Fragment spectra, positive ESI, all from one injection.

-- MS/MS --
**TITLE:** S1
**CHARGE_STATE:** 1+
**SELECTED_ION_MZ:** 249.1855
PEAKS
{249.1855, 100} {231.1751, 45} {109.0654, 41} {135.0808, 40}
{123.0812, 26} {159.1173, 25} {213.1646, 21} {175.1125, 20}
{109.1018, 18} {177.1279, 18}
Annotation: Likely formula C16H24O2 ([M+H]+, ion C16H25O2+). Eluted at 13.7 min.
Annotated peaks: m/z 109.0654 C7H9O+ (loss of C9H16O) | m/z 109.1018 C8H13+ (loss of C8H12O2) | m/z 123.0812 C8H11O+ (loss of C8H14O) | m/z 135.0808 C9H11O+ (loss of C7H14O) | m/z 159.1173 C12H15+ (loss of C4H10O2) | m/z 175.1125 C12H15O+ (loss of C4H10O) | m/z 177.1279 C12H17O+ (loss of C4H8O) | m/z 213.1646 C16H21+ (loss of 2 H2O) | m/z 231.1751 C16H23O+ (loss of H2O) | m/z 249.1855 precursor

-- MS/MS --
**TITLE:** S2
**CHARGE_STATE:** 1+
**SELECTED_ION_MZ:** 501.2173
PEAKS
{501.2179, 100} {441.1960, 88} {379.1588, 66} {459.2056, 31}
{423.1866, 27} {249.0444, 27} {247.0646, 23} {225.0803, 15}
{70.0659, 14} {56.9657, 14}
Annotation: Not annotated. Eluted at 13.7 min.

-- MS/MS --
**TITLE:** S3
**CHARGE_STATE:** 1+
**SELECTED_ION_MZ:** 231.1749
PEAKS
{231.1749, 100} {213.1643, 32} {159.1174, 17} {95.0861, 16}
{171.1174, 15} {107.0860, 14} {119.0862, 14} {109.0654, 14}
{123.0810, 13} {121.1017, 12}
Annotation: Ion formula C16H23O+; adduct and structure open. Co-elutes with S1, which gives this ion as a fragment: possibly formed in the source. Eluted at 13.7 min.
Annotated peaks: m/z 95.0861 C7H11+ (loss of C9H12O) | m/z 107.0860 C8H11+ (loss of C8H12O) | m/z 109.0654 C7H9O+ (loss of C9H14) | m/z 119.0862 C9H11+ (loss of C7H12O) | m/z 121.1017 C9H13+ (loss of C7H10O) | m/z 123.0810 C8H11O+ (loss of C8H12) | m/z 159.1174 C12H15+ (loss of C4H8O) | m/z 171.1174 C13H15+ (loss of C3H8O) | m/z 213.1643 C16H21+ (loss of H2O) | m/z 231.1749 precursor

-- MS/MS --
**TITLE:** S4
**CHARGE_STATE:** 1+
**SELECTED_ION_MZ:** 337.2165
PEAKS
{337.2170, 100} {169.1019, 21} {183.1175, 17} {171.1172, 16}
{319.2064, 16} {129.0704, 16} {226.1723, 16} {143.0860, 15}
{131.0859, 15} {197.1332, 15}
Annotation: Best ion formula, uncertain: C23H29O2+. Eluted at 13.6 min.
Annotated peaks: m/z 129.0704 C10H9+ | m/z 131.0859 C10H11+ | m/z 143.0860 C11H11+ (loss of C12H18O2) | m/z 169.1019 C13H13+ (loss of C10H16O2) | m/z 171.1172 C13H15+ (loss of C10H14O2) | m/z 183.1175 C14H15+ (loss of C9H14O2) | m/z 197.1332 C15H17+ (loss of C8H12O2) | m/z 226.1723 C17H22+• | m/z 319.2064 C23H27O+ (loss of H2O) | m/z 337.2170 precursor

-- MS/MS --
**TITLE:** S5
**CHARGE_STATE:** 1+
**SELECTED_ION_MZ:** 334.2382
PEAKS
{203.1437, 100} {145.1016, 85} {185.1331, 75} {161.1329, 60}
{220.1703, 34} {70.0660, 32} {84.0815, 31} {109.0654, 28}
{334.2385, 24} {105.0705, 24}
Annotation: Ion formula C20H32NO3+; adduct and structure open. Eluted at 13.5 min.
Annotated peaks: m/z 70.0660 C4H8N+ | m/z 84.0815 C5H10N+ | m/z 105.0705 C8H9+ | m/z 109.0654 C7H9O+ | m/z 145.1016 C11H13+ (loss of C9H19NO3) | m/z 161.1329 C12H17+ (loss of C8H15NO3) | m/z 185.1331 C14H17+ (loss of C6H15NO3) | m/z 203.1437 C14H19O+ (loss of C6H13NO2) | m/z 220.1703 C14H22NO+ (loss of C6H10O2) | m/z 334.2385 precursor

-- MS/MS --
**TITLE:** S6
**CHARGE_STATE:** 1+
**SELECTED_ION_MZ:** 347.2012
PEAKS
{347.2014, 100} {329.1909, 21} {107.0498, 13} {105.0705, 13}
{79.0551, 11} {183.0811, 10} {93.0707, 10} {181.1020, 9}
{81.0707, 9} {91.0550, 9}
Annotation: Best ion formula, uncertain: C24H27O2+. Eluted at 13.6 min.
Annotated peaks: m/z 79.0551 C6H7+ | m/z 81.0707 C6H9+ | m/z 91.0550 C7H7+ | m/z 93.0707 C7H9+ | m/z 105.0705 C8H9+ | m/z 107.0498 C7H7O+ | m/z 181.1020 C14H13+ (loss of C10H14O2) | m/z 183.0811 C13H11O+ (loss of C11H16O) | m/z 329.1909 C24H25O+ (loss of H2O) | m/z 347.2014 precursor

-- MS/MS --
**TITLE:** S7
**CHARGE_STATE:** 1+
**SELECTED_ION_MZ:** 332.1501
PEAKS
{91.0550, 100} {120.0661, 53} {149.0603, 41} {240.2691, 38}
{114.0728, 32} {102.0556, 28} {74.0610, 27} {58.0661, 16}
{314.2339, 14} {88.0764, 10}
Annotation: Ion formula C18H22NO5+; adduct and structure open. Eluted at 13.6 min.
Annotated peaks: m/z 91.0550 C7H7+ | m/z 149.0603 C9H9O2+ (loss of C9H13NO3)

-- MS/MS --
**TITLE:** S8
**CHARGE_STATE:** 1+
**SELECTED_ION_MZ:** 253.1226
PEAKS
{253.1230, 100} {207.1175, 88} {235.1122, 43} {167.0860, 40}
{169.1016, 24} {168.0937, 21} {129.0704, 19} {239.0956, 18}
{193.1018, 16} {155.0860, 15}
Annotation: Ion formula C17H17O2+; adduct and structure open. Eluted at 13.5 min.
Annotated peaks: m/z 129.0704 C10H9+ (loss of C7H8O2) | m/z 155.0860 C12H11+ (loss of C5H6O2) | m/z 167.0860 C13H11+ (loss of C4H6O2) | m/z 168.0937 C13H12+• | m/z 169.1016 C13H13+ (loss of C4H4O2) | m/z 193.1018 C15H13+ (loss of C2H4O2) | m/z 207.1175 C16H15+ (loss of CH2O2) | m/z 235.1122 C17H15O+ (loss of H2O) | m/z 253.1230 precursor

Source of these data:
Source: Bacillus amyloliquefaciens
Mass spectrometer: Q Exactive
Preparation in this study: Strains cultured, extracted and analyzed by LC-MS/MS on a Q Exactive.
Strain: GZYCT-4
Study: Tiny Earth JGI strains Batch 1
